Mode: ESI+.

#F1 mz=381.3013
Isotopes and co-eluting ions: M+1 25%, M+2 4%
DOMINANT [above 70% of base peak]: 381.3011 [precursor] | MINOR [10-30%]: 265.2536 [C18H33O+ loss of C5H8O3] 135.1173 [C10H15+] 121.1016 [C9H13+] 109.1016 [C8H13+] 97.1015 [C7H13+] 95.0858 [C7H11+] 83.0858 [C6H11+] 81.0702 [C6H9+] | TRACE [below 10%]: 247.2429 [C18H31+ loss of C5H10O4] 165.1643 [C12H21+] 163.1489 [C12H19+] 151.1487 [C11H19+] 149.1330 [C11H17+] 123.1173 [C9H15+] 117.0549 [C5H9O3+] 111.1173 [C8H15+] 107.0859 [C8H11+] 93.0702 [C7H9+] 85.1014 [C6H13+] 79.0546 [C6H7+] 71.0858 [C5H11+]
Result: Composition C23H41O4+; not identified further. Elutes at 191 s. CE 30.

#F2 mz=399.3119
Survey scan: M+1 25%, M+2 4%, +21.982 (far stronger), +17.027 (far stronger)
DOMINANT [above 70% of base peak]: 381.3011 [C23H41O4+ loss of H2O] 117.0550 [C5H9O3+] | MAJOR [30-70%]: 339.2904 [C21H39O3+ loss of C2H4O2] | MINOR [10-30%]: 265.2536 [C18H33O+ loss of C5H10O4] 135.1174 [C10H15+] 121.1015 [C9H13+] 109.1015 [C8H13+] 97.1015 [C7H13+] 95.0858 [C7H11+] 83.0858 [C6H11+] 81.0702 [C6H9+] | TRACE [below 10%]: 399.3130 [precursor] 247.2427 [C18H31+ loss of C5H12O5] 163.1485 149.1333 [C11H17+] 123.1169 [C9H15+] 111.1173 [C8H15+] 107.0858 [C8H11+] 93.0702 [C7H9+] 85.1012 79.0547 71.0858 [C5H11+]
Result: Best ion formula, uncertain: C23H43O5+. Elutes at 191 s. CE 30.

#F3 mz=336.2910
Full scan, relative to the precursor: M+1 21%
DOMINANT [above 70% of base peak]: 336.2908 [precursor] 306.2803 [C20H36NO+ loss of CH2O] | MINOR [10-30%]: 250.2536 [C17H32N+ loss of C4H6O2] | TRACE [below 10%]: 318.2807 308.2960 288.2707 268.2647 262.2531 238.2539 [C16H32N+ loss of C5H6O2] 220.1325 124.0761 95.0865
Result: Composition C21H38NO2+; not identified further. Elutes at 196 s. CE 30.

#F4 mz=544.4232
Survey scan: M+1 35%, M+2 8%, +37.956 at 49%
DOMINANT [above 70% of base peak]: 245.1394 [C12H21O5+] 227.1287 [C12H19O4+] | MAJOR [30-70%]: 509.3865 [C30H53O6+ loss of H2O + NH3] 339.2909 [C21H39O3+] 189.1127 [C9H17O4+] 125.0966 [C8H13O+] | MINOR [10-30%]: 197.0343 97.1018 [C7H13+] | TRACE [below 10%]: 517.4598 484.4551 171.1021 [C9H15O3+] 83.0856 [C6H11+] 76.8904
Result: Composition C30H58NO7+; not identified further. Elutes at 197 s. CE 30.

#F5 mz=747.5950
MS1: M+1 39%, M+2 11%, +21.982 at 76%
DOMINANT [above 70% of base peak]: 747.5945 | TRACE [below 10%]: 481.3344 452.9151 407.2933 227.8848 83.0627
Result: No confident match or formula. Elutes at 200 s. CE 30.

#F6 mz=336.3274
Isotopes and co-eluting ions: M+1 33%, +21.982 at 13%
DOMINANT [above 70% of base peak]: 319.3015 [C22H39O+ loss of NH3] | MAJOR [30-70%]: 336.3266 [precursor] 95.0857 [C7H11+] 83.0858 [C6H11+] 81.0702 [C6H9+] | MINOR [10-30%]: 304.1778 301.2896 [C22H37+ loss of H2O + NH3] 109.1013 [C8H13+] 100.0761 [C5H10NO+] 97.1014 [C7H13+]
Result: Composition C22H42NO+; not identified further. Elutes at 203 s. CE 30.

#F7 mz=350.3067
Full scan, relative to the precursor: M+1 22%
DOMINANT [above 70% of base peak]: 350.3064 [precursor] 320.2960 [C21H38NO+ loss of CH2O] | MINOR [10-30%]: 250.2537 [C17H32N+ loss of C5H8O2] 171.1203 | TRACE [below 10%]: 332.2946 268.2639 [C17H34NO+ loss of C5H6O] 238.2540 [C16H32N+ loss of C6H8O2] 133.1046 83.0494
Result: Composition C22H40NO2+; not identified further. Elutes at 207 s. CE 30.

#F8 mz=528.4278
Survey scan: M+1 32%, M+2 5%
DOMINANT [above 70% of base peak]: 339.2906 [C21H39O3+ loss of C9H19NO3] 229.1444 [C12H21O4+] | MAJOR [30-70%]: 493.3904 [C30H53O5+ loss of H2O + NH3] 109.1016 [C8H13+] | MINOR [10-30%]: 173.1178 [C9H17O3+] 95.0857 [C7H11+] | TRACE [below 10%]: 265.2536 [C18H33O+] 155.1076 [C9H15O2+] 137.0965 135.1173 [C10H15+] 121.1020 [C9H13+] 119.0859 97.1017 [C7H13+] 93.0705 83.0858 [C6H11+] 81.0702 [C6H9+]
Result: C30H58NO6+; most likely C30H54O6 as [M+NH4]+. No structure assigned. Likely class: Glycerolipids. Elutes at 209 s. CE 30.

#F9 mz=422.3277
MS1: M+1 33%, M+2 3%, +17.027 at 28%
DOMINANT [above 70% of base peak]: 149.0239 [C8H5O3+] | MINOR [10-30%]: 167.0348 [C8H7O4+] 71.0858 [C5H11+] | TRACE [below 10%]: 113.1326
Result: C25H44NO4+; most likely C25H40O4 as [M+NH4]+. No structure assigned. Likely class: Benzene and substituted derivatives. Elutes at 211 s. CE 30.

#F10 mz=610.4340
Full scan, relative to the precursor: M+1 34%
DOMINANT [above 70% of base peak]: 151.0759 [C9H11O2+] | MAJOR [30-70%]: 417.3741 [C28H49O2+ loss of C6H11NO6] | TRACE [below 10%]: 557.3902 482.3753 217.0868 [C13H13O3+] 197.2324 197.2107 175.0765 [C11H11O2+] 141.0192 [C6H5O4+] 111.1171 [C8H15+] 97.1015
Result: C34H60NO8+; most likely C34H56O8 as [M+NH4]+. No structure assigned. Likely class: Prenol lipids. Elutes at 211 s. CE 30.
Candidates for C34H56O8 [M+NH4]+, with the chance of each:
- Cc1c(OC2OC(C(=O)O)C(O)C(O)C2O)cc2c(c1C)OC(C)(CCCC(C)CCCC(C)CCCC(C)C)CC2 (in silico): 0.18
- Cc1cc(OC2OC(C(=O)O)C(O)C(O)C2O)c(C)c2c1OC(C)(CCCC(C)CCCC(C)CCCC(C)C)CC2 (in silico): 0.03
- something else: 0.79

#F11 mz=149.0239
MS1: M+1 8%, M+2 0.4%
DOMINANT [above 70% of base peak]: 149.0239 [precursor] | MINOR [10-30%]: 121.0287 [C7H5O2+ loss of CO] | TRACE [below 10%]: 121.0398 111.0444 93.0340 [C6H5O+ loss of C2O2]
Result: Composition C8H5O3+; not identified further. Possibly formed in the source. Elutes at 212 s. CE 30.

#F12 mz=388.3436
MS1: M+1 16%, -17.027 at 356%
DOMINANT [above 70% of base peak]: 147.0654 [C6H11O4+] 129.0551 [C6H9O3+] | MAJOR [30-70%]: 111.0444 [C6H7O2+] 101.0600 [C5H9O2+] | MINOR [10-30%]: 71.0858 [C5H11+] | TRACE [below 10%]: 258.0551 241.1807 133.0872 99.8723 94.8756 89.0603
Result: Composition C22H46NO4+; not identified further. Likely class: Fatty Acyls. Elutes at 213 s. CE 30.

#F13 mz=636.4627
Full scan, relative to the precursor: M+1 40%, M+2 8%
DOMINANT [above 70% of base peak]: 184.0740 [C5H15NO4P+] | TRACE [below 10%]: 636.4620 [precursor] 125.0003 86.0967 [C5H12N+]
Result: [M+H]+ of PC 25:0, C33H66NO8P. Elutes at 213 s. CE 30.

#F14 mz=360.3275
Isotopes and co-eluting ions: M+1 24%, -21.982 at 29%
DOMINANT [above 70% of base peak]: 360.3272 [precursor] | MAJOR [30-70%]: 122.0969 [C8H12N+] | TRACE [below 10%]: 107.0731 90.0777
Result: C24H42NO+; most likely C24H41NO as [M+H]+. No structure assigned. Elutes at 214 s. CE 30.
Candidates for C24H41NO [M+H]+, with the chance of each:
- N-(2,6-dimethylphenyl)hexadecanamide, CCCCCCCCCCCCCCCC(=O)Nc1c(C)cccc1C: 0.10
- N-(4-ethylphenyl)hexadecanamide, CCCCCCCCCCCCCCCC(=O)Nc1ccc(CC)cc1: 0.09
- something else: 0.81

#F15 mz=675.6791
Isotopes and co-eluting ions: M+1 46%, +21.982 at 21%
DOMINANT [above 70% of base peak]: 338.3429 [C22H44NO+] | MINOR [10-30%]: 321.3165 [C22H41O+] 303.3055 [C22H39+] 97.1016 [C7H13+] 83.0858 [C6H11+] | TRACE [below 10%]: 163.1485 149.1330 [C11H17+] 135.1171 [C10H15+] 128.1069 123.1174 121.1018 [C9H13+] 114.0917 [C6H12NO+] 111.1173 [C8H15+] 111.0809 109.1018 [C8H13+] 107.0862 100.0761 97.0651 95.0859 [C7H11+] 85.1015 81.0702 [C6H9+] 71.0858 [C5H11+]
Result: Composition C44H87N2O2+; not identified further. Likely class: Fatty Acyls. Elutes at 225 s. CE 30.

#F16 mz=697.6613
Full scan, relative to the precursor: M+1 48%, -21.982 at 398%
DOMINANT [above 70% of base peak]: 360.3250 [C22H43NNaO+] | TRACE [below 10%]: 329.2411
Result: Composition C44H86N2NaO2+; not identified further. Another ion of the same compound would help confirm this. Elutes at 225 s. CE 30.

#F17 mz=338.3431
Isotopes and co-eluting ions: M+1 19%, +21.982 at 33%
DOMINANT [above 70% of base peak]: 338.3427 [precursor] | MAJOR [30-70%]: 256.2646 [C16H34NO+ loss of C6H10] | MINOR [10-30%]: 321.3159 [C22H41O+ loss of NH3] 303.3046 97.1015 [C7H13+] 83.0858 [C6H11+] | TRACE [below 10%]: 149.1332 [C11H17+ loss of C11H27NO] 135.1171 [C10H15+] 125.1325 [C9H17+] 125.0963 [C8H13O+] 123.1174 [C9H15+] 121.1016 [C9H13+] 114.0918 [C6H12NO+] 111.1170 [C8H15+] 111.0805 [C7H11O+] 109.1012 [C8H13+] 107.0858 [C8H11+] 100.0758 [C5H10NO+] 95.0857 [C7H11+] 85.1014 [C6H13+] 81.0702 [C6H9+] 71.0857 [C5H11+]
Result: Composition C22H44NO+; not identified further. Possibly formed in the source. Elutes at 228 s. CE 30.

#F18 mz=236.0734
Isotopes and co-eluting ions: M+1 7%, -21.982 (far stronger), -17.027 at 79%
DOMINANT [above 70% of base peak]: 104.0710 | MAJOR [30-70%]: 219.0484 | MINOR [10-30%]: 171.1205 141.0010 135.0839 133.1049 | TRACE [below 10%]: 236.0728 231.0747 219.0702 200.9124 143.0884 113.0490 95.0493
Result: No annotation. Elutes at 234 s. CE 30.

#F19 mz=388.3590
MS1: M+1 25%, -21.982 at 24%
DOMINANT [above 70% of base peak]: 388.3589 [precursor] | MAJOR [30-70%]: 122.0969 [C8H12N+] | TRACE [below 10%]: 107.0732 97.0854
Result: C26H46NO+; most likely C26H45NO as [M+H]+. No structure assigned. Elutes at 244 s. CE 30.

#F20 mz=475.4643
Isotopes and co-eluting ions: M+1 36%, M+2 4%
DOMINANT [above 70% of base peak]: 88.1124 [C5H14N+] | TRACE [below 10%]: 388.3584 [C26H46NO+ loss of C5H13N] 381.9749 270.3212 99.1247
Result: Level 4: C31H58N2O | [M+H]+. Elutes at 245 s. CE 30.

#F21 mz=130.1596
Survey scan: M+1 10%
DOMINANT [above 70% of base peak]: 130.1595 [precursor] 88.1124 [C5H14N+ loss of C3H6] | TRACE [below 10%]: 86.0965 74.0965 [C4H12N+ loss of C4H8]
Result: Composition C8H20N+; not identified further. Likely class: Organonitrogen compounds. Elutes at 252 s. CE 30.

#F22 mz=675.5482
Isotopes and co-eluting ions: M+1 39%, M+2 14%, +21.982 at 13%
DOMINANT [above 70% of base peak]: 184.0741 [C5H15NO4P+] | TRACE [below 10%]: 125.0002 86.0968 [C5H12N+]
Result: C37H76N2O6P+; most likely C37H75N2O6P as [M+H]+. No structure assigned. Elutes at 252 s. CE 30.

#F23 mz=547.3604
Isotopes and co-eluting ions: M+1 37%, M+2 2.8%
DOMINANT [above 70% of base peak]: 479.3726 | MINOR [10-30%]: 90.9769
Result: Unknown. Elutes at 261 s. CE 30.

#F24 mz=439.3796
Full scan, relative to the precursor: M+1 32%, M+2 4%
DOMINANT [above 70% of base peak]: 439.3797 [precursor] | MAJOR [30-70%]: 183.1751 [C12H23O+] | MINOR [10-30%]: 109.1016 [C8H13+] 95.0859 [C7H11+] 85.1015 [C6H13+] 71.0858 [C5H11+] | TRACE [below 10%]: 165.1648 [C12H21+] 123.1172 [C9H15+] 99.1170 97.1015 [C7H13+] 85.0649 83.0858 [C6H11+] 81.0702 [C6H9+]
Result: Composition C27H51O4+; not identified further. Likely class: Glycerolipids. Elutes at 261 s. CE 30.

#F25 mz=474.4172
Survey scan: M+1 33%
DOMINANT [above 70% of base peak]: 257.2121 [C15H29O3+] | MAJOR [30-70%]: 439.3798 [C27H51O4+ loss of H2O + NH3] | MINOR [10-30%]: 183.1752 [C12H23O+] 109.1016 [C8H13+] 95.0860 [C7H11+] 71.0858 [C5H11+] | TRACE [below 10%]: 201.1855 [C12H25O2+] 196.8821 97.1014 85.1015 [C6H13+] 83.0857 [C6H11+] 81.0701 [C6H9+]
Result: Lipid: DG 12:0_12:0 (C27H52O5, [M+NH4]+). Elutes at 261 s. CE 30.

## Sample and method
Species: Homo sapiens
Acquired on: Thermo Q Exactive Plus Orbitrap
Study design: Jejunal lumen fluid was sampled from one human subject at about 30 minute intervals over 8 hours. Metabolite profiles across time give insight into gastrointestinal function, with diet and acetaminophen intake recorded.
Sample: method: CSH, positive mode; material: jejunum lumen supernatant; time: time point 8; factor: Time point 8
Study: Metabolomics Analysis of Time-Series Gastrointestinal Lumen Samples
